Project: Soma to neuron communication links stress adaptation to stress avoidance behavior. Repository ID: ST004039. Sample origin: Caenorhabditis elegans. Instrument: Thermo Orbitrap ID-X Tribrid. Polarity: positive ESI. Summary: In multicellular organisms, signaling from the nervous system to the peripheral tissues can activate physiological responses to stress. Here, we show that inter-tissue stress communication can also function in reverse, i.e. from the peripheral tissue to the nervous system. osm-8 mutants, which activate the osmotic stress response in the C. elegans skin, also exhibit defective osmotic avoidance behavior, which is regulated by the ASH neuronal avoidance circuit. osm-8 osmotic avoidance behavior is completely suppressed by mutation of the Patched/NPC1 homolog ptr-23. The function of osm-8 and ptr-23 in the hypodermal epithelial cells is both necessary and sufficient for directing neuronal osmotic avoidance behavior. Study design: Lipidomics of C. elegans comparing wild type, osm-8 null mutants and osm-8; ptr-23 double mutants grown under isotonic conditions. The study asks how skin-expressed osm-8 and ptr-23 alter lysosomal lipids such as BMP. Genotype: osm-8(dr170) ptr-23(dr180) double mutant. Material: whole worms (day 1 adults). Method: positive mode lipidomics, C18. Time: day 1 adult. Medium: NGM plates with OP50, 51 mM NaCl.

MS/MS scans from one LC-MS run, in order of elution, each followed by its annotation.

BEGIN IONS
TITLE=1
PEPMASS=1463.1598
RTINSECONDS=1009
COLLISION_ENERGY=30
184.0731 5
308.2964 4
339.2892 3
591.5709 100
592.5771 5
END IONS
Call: Unknown.

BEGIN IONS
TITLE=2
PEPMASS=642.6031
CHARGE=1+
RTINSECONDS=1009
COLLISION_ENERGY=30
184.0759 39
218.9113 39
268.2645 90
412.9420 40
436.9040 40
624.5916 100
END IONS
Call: Not annotated.

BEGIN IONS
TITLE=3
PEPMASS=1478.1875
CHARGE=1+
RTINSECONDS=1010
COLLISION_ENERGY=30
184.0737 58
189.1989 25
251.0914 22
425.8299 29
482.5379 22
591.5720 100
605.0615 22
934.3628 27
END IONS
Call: Unknown.

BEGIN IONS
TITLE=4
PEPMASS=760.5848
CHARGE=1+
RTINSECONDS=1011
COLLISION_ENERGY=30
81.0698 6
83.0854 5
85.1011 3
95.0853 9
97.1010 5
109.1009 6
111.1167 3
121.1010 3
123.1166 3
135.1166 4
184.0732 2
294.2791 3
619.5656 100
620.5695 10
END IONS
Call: Lipid: PE 37:1 (C42H82NO8P, [M+H]+).
Assigned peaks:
- 619.5656 = C40H75O4+ (C2H8NO4P lost)
- 109.1009 = C8H13+
- 97.1010 = C7H13+
- 95.0853 = C7H11+
- 83.0854 = C6H11+
- 81.0698 = C6H9+

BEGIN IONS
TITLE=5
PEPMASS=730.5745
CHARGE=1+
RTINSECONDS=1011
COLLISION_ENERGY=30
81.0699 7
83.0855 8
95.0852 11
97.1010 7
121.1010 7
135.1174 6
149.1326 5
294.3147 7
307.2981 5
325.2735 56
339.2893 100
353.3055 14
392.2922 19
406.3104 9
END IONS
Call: Ion formula C41H81NO7P+; adduct and structure open. Estimated probability 1.00.
Assigned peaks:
- 392.2922 = C20H43NO4P+
- 339.2893 = C21H39O3+
- 325.2735 = C20H37O3+
- 307.2981 = C21H39O+
- 294.3147 = C20H40N+
- 149.1326 = C11H17+
- 135.1174 = C10H15+
- 121.1010 = C9H13+
- 97.1010 = C7H13+
- 95.0852 = C7H11+
- 83.0855 = C6H11+
- 81.0699 = C6H9+

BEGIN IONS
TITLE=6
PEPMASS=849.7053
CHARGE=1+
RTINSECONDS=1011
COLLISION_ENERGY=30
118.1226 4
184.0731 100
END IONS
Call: Ion formula C47H98N2O8P+; adduct and structure open. Estimated probability 0.95.
Assigned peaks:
- 184.0731 = C5H15NO4P+

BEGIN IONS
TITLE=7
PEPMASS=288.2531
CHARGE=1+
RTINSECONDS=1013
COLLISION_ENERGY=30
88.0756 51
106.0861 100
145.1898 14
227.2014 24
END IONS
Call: [M+H]+ of C16H33NO3: Lauryl diethanolamide, CCCCCCCCCCCC(=O)N(CCO)CCO, or an isomer much like it. Class: Fatty Acyls. Estimated probability 0.99.
Assigned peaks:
- 106.0861 = C4H12NO2+ (C12H22O lost)
- 88.0756 = C4H10NO+
Candidates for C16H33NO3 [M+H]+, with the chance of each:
- Lauryl diethanolamide, CCCCCCCCCCCC(=O)N(CCO)CCO (0.16)
- other (0.84)

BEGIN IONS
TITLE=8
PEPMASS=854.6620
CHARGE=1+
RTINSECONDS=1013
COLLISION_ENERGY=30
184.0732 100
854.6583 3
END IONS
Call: Ion formula C47H94NNaO8P+; adduct and structure open. Another ion of the same compound would help confirm this. Estimated probability 0.93.
